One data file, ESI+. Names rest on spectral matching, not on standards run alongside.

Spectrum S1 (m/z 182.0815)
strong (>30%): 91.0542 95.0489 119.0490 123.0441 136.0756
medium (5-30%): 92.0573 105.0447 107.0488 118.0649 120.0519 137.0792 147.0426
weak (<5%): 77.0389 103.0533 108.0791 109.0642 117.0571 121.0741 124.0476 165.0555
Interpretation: [M+H]+, C9H11NO3, NC(Cc1ccc(O)cc1)C(=O)O, Tyrosine [level 2]. RT = 0.4 min.
Fragment ions: 77.0389 C6H5+ phenyl; 91.0542 C7H7+ benzyl/tropylium; 95.0489 C6H7O+ (piece *c1ccc(O)cc1); 103.0533 C8H7+ loss of CH5NO3; 107.0488 C7H7O+ hydroxybenzyl; 109.0642 C7H9O+ (piece *Cc1ccc(O)cc1); 118.0649 C8H8N+ loss of CH2O2 + H2O; 119.0490 C8H7O+ loss of CH5NO2; 123.0441 C7H7O2+ loss of C2H5NO; 136.0756 C8H10NO+ tyrosine immonium; 165.0555 C9H9O3+ loss of NH3

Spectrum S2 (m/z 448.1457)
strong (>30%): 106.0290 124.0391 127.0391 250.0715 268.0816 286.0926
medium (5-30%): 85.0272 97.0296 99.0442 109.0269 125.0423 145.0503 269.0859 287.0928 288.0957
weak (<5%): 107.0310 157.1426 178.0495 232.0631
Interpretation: Ion C18H26NO12+, likely [M+H]+ of C18H25NO12; structure open. RT = 0.4 min.
Fragment ions: 99.0442 C5H7O2+; 106.0290 C6H4NO+; 124.0391 C6H6NO2+; 127.0391 C6H7O3+; 145.0503 C6H9O4+; 250.0715 C12H12NO5+ loss of C6H14O7; 268.0816 C12H14NO6+ loss of C6H12O6; 286.0926 C12H16NO7+ loss of C6H10O5
Ranked candidates for C18H25NO12 [M+H]+: O=C(OCC1OC(OC2(CO)OC(CO)C(O)C2O)C(O)C(O)C1O)c1cccnc1 (in silico), p=0.16; O=C(OCC1OC(OC2OC(CO)C(O)C(O)C2O)C(O)C(O)C1O)c1cccnc1 (in silico), p=0.05; none of these, p=0.79

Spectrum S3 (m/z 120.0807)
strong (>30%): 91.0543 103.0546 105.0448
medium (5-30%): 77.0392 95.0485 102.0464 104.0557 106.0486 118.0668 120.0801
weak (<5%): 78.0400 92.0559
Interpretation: Composition C8H10N+; not identified further. RT = 0.5 min.
Fragment ions: 77.0392 C6H5+ loss of C2H5N; 91.0543 C7H7+ loss of CH3N; 103.0546 C8H7+ loss of NH3; 120.0801 precursor

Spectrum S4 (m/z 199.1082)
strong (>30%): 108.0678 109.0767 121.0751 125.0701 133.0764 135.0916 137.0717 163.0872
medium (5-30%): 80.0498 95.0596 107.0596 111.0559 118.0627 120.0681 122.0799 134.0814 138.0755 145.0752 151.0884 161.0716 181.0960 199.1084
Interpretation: Ion C9H15N2O3+, likely [M+H]+ of C9H14N2O3; structure open. RT = 0.5 min.
Fragment ions: 80.0498 C5H6N+ loss of C4H9NO3; 95.0596 C5H7N2+ loss of C4H8O3; 107.0596 C6H7N2+ loss of C3H8O3; 108.0678 C6H8N2+•; 109.0767 C6H9N2+ loss of C3H6O3; 111.0559 C5H7N2O+ loss of C4H8O2; 121.0751 C7H9N2+ loss of C2H6O3; 125.0701 C6H9N2O+ loss of C3H6O2; 133.0764 C8H9N2+ loss of CH6O3; 135.0916 C8H11N2+ loss of CH2O2 + H2O; 137.0717 C7H9N2O+ loss of C2H6O2; 145.0752 C9H9N2+ loss of 3 H2O; 163.0872 C9H11N2O+ loss of 2 H2O; 199.1084 precursor
Ranked candidates for C9H14N2O3 [M+H]+: 2-Methyl-3-(2',3',4'-trihydroxybutyl)pyrazine, Cc1nccnc1CC(O)C(O)CO, p=0.36; 4-(6-methylpyrazin-2-yl)butane-1,2,3-triol, Cc1cncc(CC(O)C(O)CO)n1, p=0.17; none of these, p=0.47

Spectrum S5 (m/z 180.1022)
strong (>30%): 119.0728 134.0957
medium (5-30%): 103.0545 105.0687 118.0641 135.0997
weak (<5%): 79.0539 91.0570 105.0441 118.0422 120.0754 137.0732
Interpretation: Ion C10H14NO2+, likely [M+H]+ of C10H13NO2; structure open. RT = 0.5 min.
Fragment ions: 79.0539 C6H7+ loss of C4H7NO2; 103.0545 C8H7+ loss of C2H7NO2; 118.0641 C8H8N+ loss of C2H6O2; 119.0728 C8H9N+•; 134.0957 C9H12N+ loss of CH2O2
Ranked candidates for C10H13NO2 [M+H]+: N-Methylphenylalanine, CNC(Cc1ccccc1)C(=O)O, p=0.47; none of these, p=0.53

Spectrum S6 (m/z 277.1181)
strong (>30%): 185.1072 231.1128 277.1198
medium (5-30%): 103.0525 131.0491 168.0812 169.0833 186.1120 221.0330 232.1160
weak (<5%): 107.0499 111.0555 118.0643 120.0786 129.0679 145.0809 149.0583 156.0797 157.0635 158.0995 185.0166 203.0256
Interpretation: Ion C14H17N2O4+, likely [M+H]+ of C14H16N2O4; structure open. RT = 0.8 min.
Fragment ions: 107.0499 C7H7O+ loss of C7H10N2O3; 131.0491 C9H7O+ loss of C5H10N2O3; 168.0812 C12H10N+ loss of C2H7NO4; 185.1072 C12H13N2+ loss of C2H4O4; 231.1128 C13H15N2O2+ loss of CH2O2; 277.1198 precursor
Ranked candidates for C14H16N2O4 [M+H]+: N#CCCC(NC(Cc1ccccc1)C(=O)O)C(=O)O (in silico), p=0.16; none of these, p=0.84

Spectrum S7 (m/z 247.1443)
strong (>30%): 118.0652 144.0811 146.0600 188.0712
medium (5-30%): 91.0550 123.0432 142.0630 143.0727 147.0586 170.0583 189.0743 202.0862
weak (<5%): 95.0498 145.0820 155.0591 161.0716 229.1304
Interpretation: Composition C14H19N2O2+; not identified further. Class: Carboxylic acids and derivatives. RT = 1.2 min.
Fragment ions: 91.0550 C7H7+ loss of C7H12N2O2; 95.0498 C6H7O+ loss of C8H12N2O; 118.0652 C8H8N+ loss of C6H11NO2; 123.0432 C7H7O2+ loss of C7H12N2; 143.0727 C10H9N+•; 144.0811 C10H10N+ loss of C4H9NO2; 146.0600 C9H8NO+ loss of C5H11NO; 188.0712 C11H10NO2+ loss of C3H9N; 202.0862 C12H12NO2+ loss of C2H7N

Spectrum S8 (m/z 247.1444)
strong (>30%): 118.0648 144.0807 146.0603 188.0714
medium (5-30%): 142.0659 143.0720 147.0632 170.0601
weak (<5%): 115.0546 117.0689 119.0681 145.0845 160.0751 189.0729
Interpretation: Composition C14H19N2O2+; not identified further. Class: Carboxylic acids and derivatives. RT = 1.3 min.
Fragment ions: 118.0648 C8H8N+ loss of C6H11NO2; 142.0659 C10H8N+ loss of C4H11NO2; 143.0720 C10H9N+•; 144.0807 C10H10N+ loss of C4H9NO2; 146.0603 C9H8NO+ loss of C5H11NO; 170.0601 C11H8NO+ loss of C3H11NO; 188.0714 C11H10NO2+ loss of C3H9N

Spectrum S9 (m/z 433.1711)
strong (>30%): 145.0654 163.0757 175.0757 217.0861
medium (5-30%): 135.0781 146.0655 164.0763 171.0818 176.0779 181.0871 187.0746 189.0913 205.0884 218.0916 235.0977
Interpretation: Composition C19H29O11+; not identified further. RT = 2.1 min.
Fragment ions: 145.0654 C10H9O+; 163.0757 C10H11O2+; 175.0757 C11H11O2+; 187.0746 C12H11O2+; 189.0913 C12H13O2+; 217.0861 C13H13O3+

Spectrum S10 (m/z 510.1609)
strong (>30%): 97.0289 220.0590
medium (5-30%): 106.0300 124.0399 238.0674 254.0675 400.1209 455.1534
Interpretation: Ion C23H28NO12+, likely [M+H]+ of C23H27NO12; structure open. RT = 2.3 min.
Fragment ions: 97.0289 C5H5O2+; 124.0399 C6H6NO2+; 455.1534 C21H27O11+ loss of C2HNO
Ranked candidates for C23H27NO12 [M+H]+: O=C(OCC1(O)COC(OC2C(Oc3ccc(O)cc3)OC(CO)C(O)C2O)C1O)c1cccnc1 (in silico), p=0.22; none of these, p=0.78

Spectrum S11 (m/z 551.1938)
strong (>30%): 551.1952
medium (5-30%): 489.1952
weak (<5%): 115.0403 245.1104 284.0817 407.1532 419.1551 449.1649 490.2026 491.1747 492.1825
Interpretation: Ion C21H36NaO15+, likely [M+Na]+ of C21H36O15; structure open. RT = 3.0 min.
Fragment ions: 407.1532 C15H28NaO11+ loss of C6H8O4; 419.1551 C18H27O11+ loss of C3H9NaO4; 449.1649 C19H29O12+ loss of C2H7NaO3; 489.1952 C20H34NaO12+ loss of CH2O3; 551.1952 precursor

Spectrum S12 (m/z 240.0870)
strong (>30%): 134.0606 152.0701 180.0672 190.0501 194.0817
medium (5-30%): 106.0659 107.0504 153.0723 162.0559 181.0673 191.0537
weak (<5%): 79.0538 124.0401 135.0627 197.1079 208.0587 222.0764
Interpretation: Ion C11H14NO5+, likely [M+H]+ of C11H13NO5; structure open. RT = 3.1 min.
Fragment ions: 106.0659 C7H8N+ loss of C4H6O5; 134.0606 C8H8NO+ loss of C3H6O4; 152.0701 C8H10NO2+ loss of C3H4O3; 162.0559 C9H8NO2+ loss of C2H6O3; 190.0501 C10H8NO3+ loss of CH6O2; 194.0817 C10H12NO3+ loss of CH2O2
Ranked candidates for C11H13NO5 [M+H]+: monocillinol B, C=C1OC2C=C(C(=O)OC)CC(O)C2NC1=O, p=0.29; none of these, p=0.71

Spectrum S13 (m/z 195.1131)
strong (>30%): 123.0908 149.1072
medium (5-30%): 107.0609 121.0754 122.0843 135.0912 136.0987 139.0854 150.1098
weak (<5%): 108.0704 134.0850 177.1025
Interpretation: Ion C10H15N2O2+, likely [M+H]+ of C10H14N2O2; structure open. RT = 3.2 min.
Fragment ions: 107.0609 C6H7N2+ loss of C4H8O2; 121.0754 C7H9N2+ loss of C3H6O2; 122.0843 C7H10N2+•; 123.0908 C7H11N2+ loss of C3H4O2; 135.0912 C8H11N2+ loss of C2H4O2; 149.1072 C9H13N2+ loss of CH2O2
Ranked candidates for C10H14N2O2 [M+H]+: 4-(5,6-dimethylpyrazin-2-yl)butanoic acid, Cc1ncc(CCCC(=O)O)nc1C, p=0.10; Cc1cnc(C)c(CCCC(=O)O)n1 (in silico), p=0.07; Cc1cnc(CCCC(=O)O)c(C)n1 (in silico), p=0.04; none of these, p=0.79

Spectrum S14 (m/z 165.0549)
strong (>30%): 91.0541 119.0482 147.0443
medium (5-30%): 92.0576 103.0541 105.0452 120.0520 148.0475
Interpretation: Composition C9H9O3+; not identified further. Class: Cinnamic acids and derivatives. RT = 3.2 min.
Fragment ions: 91.0541 C7H7+ loss of C2H2O3; 103.0541 C8H7+ loss of CH2O3; 119.0482 C8H7O+ loss of CH2O2; 147.0443 C9H7O2+ loss of H2O

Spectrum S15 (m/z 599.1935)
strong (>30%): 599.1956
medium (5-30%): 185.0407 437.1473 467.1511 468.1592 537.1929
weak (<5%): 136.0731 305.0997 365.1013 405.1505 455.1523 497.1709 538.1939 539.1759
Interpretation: Ion C25H36NaO15+, likely [M+Na]+ of C25H36O15; structure open. RT = 3.3 min.
Fragment ions: 305.0997 C14H18NaO6+; 405.1505 C19H26NaO8+ loss of C6H10O7; 455.1523 C19H28NaO11+ loss of C6H8O4; 467.1511 C20H28NaO11+ loss of C5H8O4; 468.1592 C20H29NaO11+•; 537.1929 C24H34NaO12+ loss of CH2O3; 539.1759 C25H31O13+ loss of H5NaO2; 599.1956 precursor
Ranked candidates for C25H36O15 [M+Na]+: CC(O)(CC(=O)O)CC(=O)OCC1OC(OCCc2ccc(O)cc2)C(OC2OCC(O)(CO)C2O)C(O)C1O, p=0.38; CC(O)(CC(=O)O)CC(=O)Oc1ccc(CCOC2OC(CO)C(O)C(O)C2OC2OCC(O)(CO)C2O)cc1, p=0.04; none of these, p=0.58

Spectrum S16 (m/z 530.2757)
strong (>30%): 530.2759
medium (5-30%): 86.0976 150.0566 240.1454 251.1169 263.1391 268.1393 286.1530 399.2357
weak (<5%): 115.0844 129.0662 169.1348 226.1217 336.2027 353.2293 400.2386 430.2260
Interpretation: No confident match or formula. RT = 3.3 min

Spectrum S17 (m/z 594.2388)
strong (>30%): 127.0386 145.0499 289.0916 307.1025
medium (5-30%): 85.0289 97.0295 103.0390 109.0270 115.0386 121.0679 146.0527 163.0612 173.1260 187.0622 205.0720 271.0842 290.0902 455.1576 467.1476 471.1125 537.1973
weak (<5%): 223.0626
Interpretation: Composition C25H40NO15+; not identified further. RT = 3.5 min.
Fragment ions: 85.0289 C4H5O2+; 103.0390 C4H7O3+; 115.0386 C5H7O3+; 127.0386 C6H7O3+; 145.0499 C6H9O4+; 271.0842 C15H13NO4+•; 289.0916 C12H17O8+; 307.1025 C12H19O9+

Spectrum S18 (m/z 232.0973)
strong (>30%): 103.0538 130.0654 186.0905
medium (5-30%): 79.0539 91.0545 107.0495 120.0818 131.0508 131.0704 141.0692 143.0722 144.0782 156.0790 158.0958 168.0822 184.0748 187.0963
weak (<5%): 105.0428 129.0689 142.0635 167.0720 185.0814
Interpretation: Ion C13H14NO3+, likely [M+H]+ of C13H13NO3; structure open. Class: Carboxylic acids and derivatives. RT = 3.7 min.
Fragment ions: 79.0539 C6H7+ loss of C7H7NO3; 91.0545 C7H7+ loss of C6H7NO3; 103.0538 C8H7+ loss of C5H7NO3; 107.0495 C7H7O+ loss of C6H7NO2; 130.0654 C9H8N+ loss of C4H6O3; 141.0692 C11H9+ loss of C2H5NO3; 143.0722 C10H9N+•; 158.0958 C11H12N+ loss of C2H2O3; 184.0748 C12H10NO+ loss of CH4O2; 186.0905 C12H12NO+ loss of CH2O2
Ranked candidates for C13H13NO3 [M+H]+: 2-(furan-2-ylamino)-3-phenylpropanoic acid, O=C(O)C(Cc1ccccc1)Nc1ccco1, p=0.14; O=C(O)C(Cc1ccccc1)N1CC=CC1=O (in silico), p=0.14; 2-(but-3-ynoylamino)-3-phenylpropanoic acid, C#CCC(=O)NC(Cc1ccccc1)C(=O)O, p=0.03; none of these, p=0.69

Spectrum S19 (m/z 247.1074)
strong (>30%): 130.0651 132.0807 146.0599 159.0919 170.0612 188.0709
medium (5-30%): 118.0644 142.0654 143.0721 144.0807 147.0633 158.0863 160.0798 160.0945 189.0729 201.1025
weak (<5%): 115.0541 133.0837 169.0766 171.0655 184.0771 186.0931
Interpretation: N-Acetyltryptophan, C13H14N2O3, [M+H]+, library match (level 2). SMILES CC(O)=NC(Cc1c[nH]c2ccccc12)C(=O)O. RT = 3.7 min.
Fragment ions: 118.0644 C8H8N+ (piece *c1c[nH]c2ccccc12); 130.0651 C9H8N+ indolylmethyl (quinolinium); 132.0807 C9H10N+ (piece *Cc1c[nH]c2ccccc12); 142.0654 C10H8N+ loss of C3H7NO3; 144.0807 C10H10N+ loss of C3H5NO3; 146.0599 C9H8NO+ loss of C4H7NO2; 159.0919 C10H11N2+ tryptophan immonium; 169.0766 C11H9N2+ loss of C2H6O3; 188.0709 C11H10NO2+ (piece *C(Cc1c[nH]c2ccccc12)C(=O)O); 201.1025 C12H13N2O+ loss of CH2O2

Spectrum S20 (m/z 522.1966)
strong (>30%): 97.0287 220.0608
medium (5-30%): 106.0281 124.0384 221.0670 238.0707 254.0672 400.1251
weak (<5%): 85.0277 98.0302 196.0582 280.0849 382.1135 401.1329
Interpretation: Ion C25H32NO11+, likely [M+H]+ of C25H31NO11; structure open. Class: Organooxygen compounds. RT = 4.3 min.
Fragment ions: 97.0287 C5H5O2+; 106.0281 C6H4NO+; 124.0384 C6H6NO2+; 220.0608 C11H10NO4+; 238.0707 C11H12NO5+; 400.1251 C17H22NO10+ loss of C8H10O
Ranked candidates for C25H31NO11 [M+H]+: O=C(OCC1(O)COC(OC2C(OCCc3ccccc3)OC(CO)C(O)C2O)C1O)c1cccnc1 (in silico), p=0.17; none of these, p=0.83

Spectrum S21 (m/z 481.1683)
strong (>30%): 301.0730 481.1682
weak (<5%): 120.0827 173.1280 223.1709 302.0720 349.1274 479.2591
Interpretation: Not annotated. RT = 4.3 min

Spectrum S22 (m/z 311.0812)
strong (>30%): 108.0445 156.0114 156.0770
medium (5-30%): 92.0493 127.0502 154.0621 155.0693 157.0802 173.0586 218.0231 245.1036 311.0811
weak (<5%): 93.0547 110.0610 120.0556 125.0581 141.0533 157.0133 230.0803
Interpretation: [M+H]+, C12H14N4O4S, COc1cc(NS(=O)(=O)c2ccc(N)cc2)nc(OC)n1, Sulfadimethoxine [level 2] The isomer Sulfadoxine (COc1ncnc(NS(=O)(=O)c2ccc(N)cc2)c1OC) fits about as well. RT = 4.4 min.
Fragment ions: 92.0493 C6H6N+; 108.0445 C6H6NO+; 110.0610 C6H8NO+; 127.0502 C5H7N2O2+ loss of C7H8N2O2S; 154.0621 C8H10O3+•; 156.0114 C6H6NO2S+ loss of C6H9N3O2; 156.0770 C6H10N3O2+ loss of C6H5NO2S; 218.0231 C6H8N3O4S+ loss of C6H7N; 245.1036 C12H13N4O2+ loss of H2O2S; 311.0811 precursor

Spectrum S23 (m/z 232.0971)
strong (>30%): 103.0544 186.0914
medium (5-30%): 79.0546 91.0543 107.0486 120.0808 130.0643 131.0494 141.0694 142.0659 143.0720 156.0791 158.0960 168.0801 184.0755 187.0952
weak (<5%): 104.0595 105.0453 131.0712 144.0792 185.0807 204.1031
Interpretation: Ion C13H14NO3+, likely [M+H]+ of C13H13NO3; structure open. RT = 4.6 min.
Fragment ions: 79.0546 C6H7+ loss of C7H7NO3; 91.0543 C7H7+ loss of C6H7NO3; 103.0544 C8H7+ loss of C5H7NO3; 107.0486 C7H7O+ loss of C6H7NO2; 120.0808 C8H10N+ loss of C5H4O3; 130.0643 C9H8N+ loss of C4H6O3; 131.0494 C9H7O+ loss of C4H7NO2; 141.0694 C11H9+ loss of C2H5NO3; 142.0659 C10H8N+ loss of C3H6O3; 143.0720 C10H9N+•; 158.0960 C11H12N+ loss of C2H2O3; 168.0801 C12H10N+ loss of CH2O2 + H2O; 184.0755 C12H10NO+ loss of CH4O2; 186.0914 C12H12NO+ loss of CH2O2
Ranked candidates for C13H13NO3 [M+H]+: 2-(furan-2-ylamino)-3-phenylpropanoic acid, O=C(O)C(Cc1ccccc1)Nc1ccco1, p=0.14; O=C(O)C(Cc1ccccc1)N1CC=CC1=O (in silico), p=0.14; 2-(but-3-ynoylamino)-3-phenylpropanoic acid, C#CCC(=O)NC(Cc1ccccc1)C(=O)O, p=0.03; none of these, p=0.69

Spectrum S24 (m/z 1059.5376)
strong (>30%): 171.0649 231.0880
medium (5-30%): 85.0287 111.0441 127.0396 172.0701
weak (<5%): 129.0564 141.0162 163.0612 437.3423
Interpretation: Composition C52H83O22+; not identified further. Class: Prenol lipids. RT = 5.1 min.
Fragment ions: 85.0287 C4H5O2+; 111.0441 C6H7O2+; 127.0396 C6H7O3+; 171.0649 C8H11O4+; 437.3423 C30H45O2+

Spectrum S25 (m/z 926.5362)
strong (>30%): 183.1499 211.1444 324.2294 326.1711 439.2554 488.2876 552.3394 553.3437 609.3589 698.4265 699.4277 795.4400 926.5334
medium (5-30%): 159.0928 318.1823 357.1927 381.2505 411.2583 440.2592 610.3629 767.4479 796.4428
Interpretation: Unknown. RT = 5.4 min

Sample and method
Source given for the study: food metagenome
Instrument: maXis
Preparation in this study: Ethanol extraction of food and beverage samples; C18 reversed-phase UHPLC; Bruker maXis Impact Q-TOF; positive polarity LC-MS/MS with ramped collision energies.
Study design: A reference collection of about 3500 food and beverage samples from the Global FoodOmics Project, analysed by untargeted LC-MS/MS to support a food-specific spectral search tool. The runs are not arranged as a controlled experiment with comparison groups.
Sample metadata: method: C18 RP-UHPLC, Bruker maXis Impact Q-TOF, positive mode LC-MS/MS; material: food and beverage; extract: ethanol
Dataset: Global Foodomics dataset 3500
Tags: food
